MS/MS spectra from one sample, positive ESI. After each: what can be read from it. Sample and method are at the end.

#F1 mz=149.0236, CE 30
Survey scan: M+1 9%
{[149.0236,100%] [precursor]; [121.0396,6%]; [121.0285,23%] [C7H5O2+ (loss of CO)]; [111.0440,1%]; [93.0333,2%] [C6H5O+ (loss of C2O2)]; [74.0333,1%]}
Result: The ion is C8H5O3+. (p = 1.00). Retention 569 s.

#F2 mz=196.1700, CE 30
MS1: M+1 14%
{[196.1699,100%] [precursor]; [95.0857,1%] [C7H11+]; [84.0447,1%] [C4H6NO+]; [81.0701,1%] [C6H9+]}
Result: The ion is C12H22NO+. (p = 1.00). Retention 570 s.

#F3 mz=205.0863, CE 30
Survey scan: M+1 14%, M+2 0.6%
{[149.0235,100%] [C8H5O3+ (loss of C4H8)]; [121.0287,2%]}
Result: The ion is C12H13O3+. (p = 0.97). Retention 570 s.
Ranked candidates: 4-acetyl-2-prop-2-enoxybenzaldehyde, C=CCOc1cc(C(C)=O)ccc1C=O as [M+H]+ (0.06); Monobutyl phthalate, CCCCOC(=O)c1ccccc1C(=O)O as [M+H-H2O]+ (0.04); something else (0.90)

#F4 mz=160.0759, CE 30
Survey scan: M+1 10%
{[160.0758,84%] [precursor]; [146.0601,11%] [C9H8NO+ (loss of CH2)]; [145.0524,100%] [C9H7NO+•]; [142.9962,17%]; [129.0573,12%] [C9H7N+•]; [128.0496,30%] [C9H6N+ (loss of CH4O)]; [117.0574,45%] [C8H7N+•]; [105.0449,9%]; [95.0493,22%] [C6H7O+ (loss of C4H3N)]; [77.0387,3%]}
Result: The ion is C10H10NO+. (p = 0.99). Retention 570 s.

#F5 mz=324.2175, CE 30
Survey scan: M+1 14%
{[205.0874,21%]; [181.0467,5%]; [152.9336,5%]; [149.0233,100%] [C8H5O3+]; [111.0831,5%]; [97.9324,5%]}
Result: The ion is C18H30NO4+. (p = 0.97). Retention 571 s.

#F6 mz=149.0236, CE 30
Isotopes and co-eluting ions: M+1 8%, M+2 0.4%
{[149.0235,100%] [precursor]; [121.0395,5%]; [121.0285,23%] [C7H5O2+ (loss of CO)]; [111.0441,1%]; [93.0337,3%] [C6H5O+ (loss of C2O2)]}
Result: The ion is C8H5O3+. (p = 1.00). Retention 572 s.

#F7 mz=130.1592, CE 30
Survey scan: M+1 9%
{[130.1592,100%] [precursor]; [88.1122,51%] [C5H14N+ (loss of C3H6)]; [86.0962,2%] [C5H12N+ (loss of C3H8)]; [74.0966,12%] [C4H12N+ (loss of C4H8)]}
Result: The ion is C8H20N+. (p = 1.00). Retention 572 s.

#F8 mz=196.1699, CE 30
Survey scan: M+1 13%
{[196.1698,100%] [precursor]; [95.0857,1%] [C7H11+]; [84.0444,1%] [C4H6NO+]; [81.0700,1%] [C6H9+]}
Result: The ion is C12H22NO+. (p = 1.00). Retention 572 s.

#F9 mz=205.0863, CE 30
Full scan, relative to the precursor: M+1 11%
{[149.0235,100%] [C8H5O3+ (loss of C4H8)]; [121.0287,2%]}
Result: The ion is C12H13O3+. Possibly formed in the source. (p = 0.96). Retention 573 s.

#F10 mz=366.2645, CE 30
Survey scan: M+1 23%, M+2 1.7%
{[347.8605,1%]; [214.8860,3%]; [214.8629,2%]; [88.1123,100%] [C5H14N+]; [88.0757,1%]}
Result: Ion formula probably C21H36NO4+. (p = 0.74). Retention 574 s.

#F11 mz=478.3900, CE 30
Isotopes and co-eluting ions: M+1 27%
{[356.9153,1%]; [219.2260,2%]; [88.1123,100%] [C5H14N+]; [70.0598,1%]}
Result: The ion is C29H52NO4+. (p = 0.93). Retention 574 s.

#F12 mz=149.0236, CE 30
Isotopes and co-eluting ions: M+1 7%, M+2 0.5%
{[149.0236,100%] [precursor]; [121.0395,6%]; [121.0285,25%] [C7H5O2+ (loss of CO)]; [111.0442,2%]; [93.0337,3%] [C6H5O+ (loss of C2O2)]}
Result: The ion is C8H5O3+. (p = 1.00). Retention 575 s.

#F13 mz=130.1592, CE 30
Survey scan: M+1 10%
{[130.1592,100%] [precursor]; [88.1123,50%] [C5H14N+ (loss of C3H6)]; [86.0963,1%]; [78.9332,1%]; [74.0966,11%] [C4H12N+ (loss of C4H8)]; [73.9790,1%]}
Result: The ion is C8H20N+. Likely class: Organonitrogen compounds. (p = 1.00). Retention 575 s.

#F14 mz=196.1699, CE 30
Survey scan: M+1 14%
{[196.1699,100%] [precursor]; [95.0858,1%] [C7H11+]; [84.0447,1%] [C4H6NO+]; [81.0700,1%] [C6H9+]}
Result: The ion is C12H22NO+. (p = 1.00). Retention 575 s.

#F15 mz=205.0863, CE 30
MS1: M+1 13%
{[149.0235,100%] [C8H5O3+ (loss of C4H8)]; [121.0287,2%]}
Result: The ion is C12H13O3+. Possibly formed in the source. (p = 0.96). Retention 575 s.

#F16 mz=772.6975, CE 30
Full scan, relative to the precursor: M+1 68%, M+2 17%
{[161.1326,21%] [C12H17+]; [149.1326,38%] [C11H17+]; [135.1169,27%] [C10H15+]; [123.1168,29%] [C9H15+]; [121.1014,37%]; [109.1013,52%] [C8H13+]; [107.0856,37%] [C8H11+]; [95.0857,66%] [C7H11+]; [93.0701,22%] [C7H9+]; [81.0700,100%] [C6H9+]}
Result: Likely formula C53H86O2 ([M+NH4]+, ion C53H90NO2+). (p = 0.92). Retention 576 s.

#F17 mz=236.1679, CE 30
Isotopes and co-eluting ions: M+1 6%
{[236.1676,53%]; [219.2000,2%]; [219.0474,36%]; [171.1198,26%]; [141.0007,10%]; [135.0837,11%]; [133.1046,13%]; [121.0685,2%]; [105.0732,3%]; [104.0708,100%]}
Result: Unassigned. Retention 576 s.

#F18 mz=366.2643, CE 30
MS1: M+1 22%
{[214.8633,4%]; [103.0796,1%]; [88.1123,100%] [C5H14N+]; [88.0757,4%] [C4H10NO+]; [80.9481,2%]; [71.0856,1%]}
Result: Ion formula probably C21H36NO4+. (p = 0.74). Retention 576 s.

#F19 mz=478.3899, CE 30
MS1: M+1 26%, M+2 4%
{[320.7863,1%]; [287.2119,1%]; [216.1826,1%]; [149.9919,1%]; [109.1011,2%]; [95.0855,2%]; [88.1122,100%] [C5H14N+]; [81.0698,2%]}
Result: The ion is C29H52NO4+. (p = 0.99). Retention 576 s.

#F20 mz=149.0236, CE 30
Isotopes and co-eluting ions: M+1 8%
{[149.0235,100%] [precursor]; [121.0396,6%]; [121.0285,23%] [C7H5O2+ (loss of CO)]; [111.0439,1%]; [93.0336,3%] [C6H5O+ (loss of C2O2)]}
Result: The ion is C8H5O3+. (p = 1.00). Retention 577 s.

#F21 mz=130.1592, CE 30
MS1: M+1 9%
{[130.1592,100%] [precursor]; [94.1238,1%]; [88.1122,55%] [C5H14N+ (loss of C3H6)]; [86.0969,1%]; [74.0965,12%] [C4H12N+ (loss of C4H8)]; [73.9680,1%]}
Result: The ion is C8H20N+. (p = 1.00). Retention 577 s.

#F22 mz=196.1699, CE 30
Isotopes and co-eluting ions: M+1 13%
{[196.1698,100%] [precursor]; [95.0857,1%] [C7H11+]; [84.0444,1%] [C4H6NO+]; [81.0698,1%] [C6H9+]}
Result: The ion is C12H22NO+. (p = 1.00). Retention 577 s.

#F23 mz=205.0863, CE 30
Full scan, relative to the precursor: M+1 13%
{[149.0235,100%] [C8H5O3+ (loss of C4H8)]; [121.0286,2%]}
Result: The ion is C12H13O3+. Possibly formed in the source. (p = 0.96). Retention 578 s.

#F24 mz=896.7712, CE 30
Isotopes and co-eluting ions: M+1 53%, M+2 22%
{[755.6545,29%] [C49H87O5+]; [599.5038,100%] [C39H67O4+]; [387.2892,17%] [C25H39O3+]; [331.2641,12%] [C22H35O2+]; [123.1170,11%] [C9H15+]; [109.1013,18%] [C8H13+]; [95.0857,36%] [C7H11+]; [93.0700,13%] [C7H9+]; [81.0700,37%] [C6H9+]; [79.0543,9%] [C6H7+]}
Result: triacylglycerol; TG 54:6; C57H98O6; [M+NH4]+. Retention 579 s.

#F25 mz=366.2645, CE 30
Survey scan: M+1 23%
{[267.8384,1%]; [257.2102,1%]; [213.2095,7%]; [213.1843,2%]; [88.1122,100%] [C5H14N+]; [88.0760,2%]; [80.9478,1%]}
Result: Ion formula probably C21H36NO4+. (p = 0.74). Retention 579 s.

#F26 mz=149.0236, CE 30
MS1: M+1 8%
{[149.0235,100%] [precursor]; [121.0396,6%]; [121.0285,23%] [C7H5O2+ (loss of CO)]; [111.0438,1%]; [93.0336,3%] [C6H5O+ (loss of C2O2)]}
Result: The ion is C8H5O3+. (p = 1.00). Retention 580 s.

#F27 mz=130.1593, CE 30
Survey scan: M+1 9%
{[130.1592,100%] [precursor]; [97.9173,1%]; [88.1122,52%] [C5H14N+ (loss of C3H6)]; [86.0966,1%]; [79.0106,1%]; [74.0966,9%] [C4H12N+ (loss of C4H8)]}
Result: The ion is C8H20N+. Likely class: Organonitrogen compounds. (p = 1.00). Retention 580 s.

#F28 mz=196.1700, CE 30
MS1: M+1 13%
{[196.1699,100%] [precursor]; [95.0857,1%] [C7H11+]; [84.0448,1%] [C4H6NO+]; [81.0700,1%] [C6H9+]}
Result: The ion is C12H22NO+. (p = 1.00). Retention 580 s.

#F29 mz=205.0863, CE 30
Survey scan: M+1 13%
{[149.0235,100%] [C8H5O3+ (loss of C4H8)]; [121.0288,2%]}
Result: The ion is C12H13O3+. Possibly formed in the source. (p = 0.97). Retention 580 s.

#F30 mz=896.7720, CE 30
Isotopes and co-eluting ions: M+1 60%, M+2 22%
{[601.5195,15%] [C39H69O4+]; [599.5040,100%] [C39H67O4+]; [597.4885,15%] [C39H65O4+]; [263.2372,9%] [C18H31O+]; [123.1170,9%] [C9H15+]; [121.1013,10%]; [109.1013,15%] [C8H13+]; [95.0857,29%] [C7H11+]; [93.0700,12%] [C7H9+]; [81.0700,32%] [C6H9+]}
Result: Lipid: TG 54:6 (C57H98O6, [M+NH4]+). Retention 581 s.

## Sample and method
Source: Arabidopsis thaliana
Mass spectrometer: Thermo Q Exactive HF hybrid Orbitrap
Sample: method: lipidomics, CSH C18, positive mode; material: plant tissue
Study: Arabidopsis Nit1 knockout metabolomics
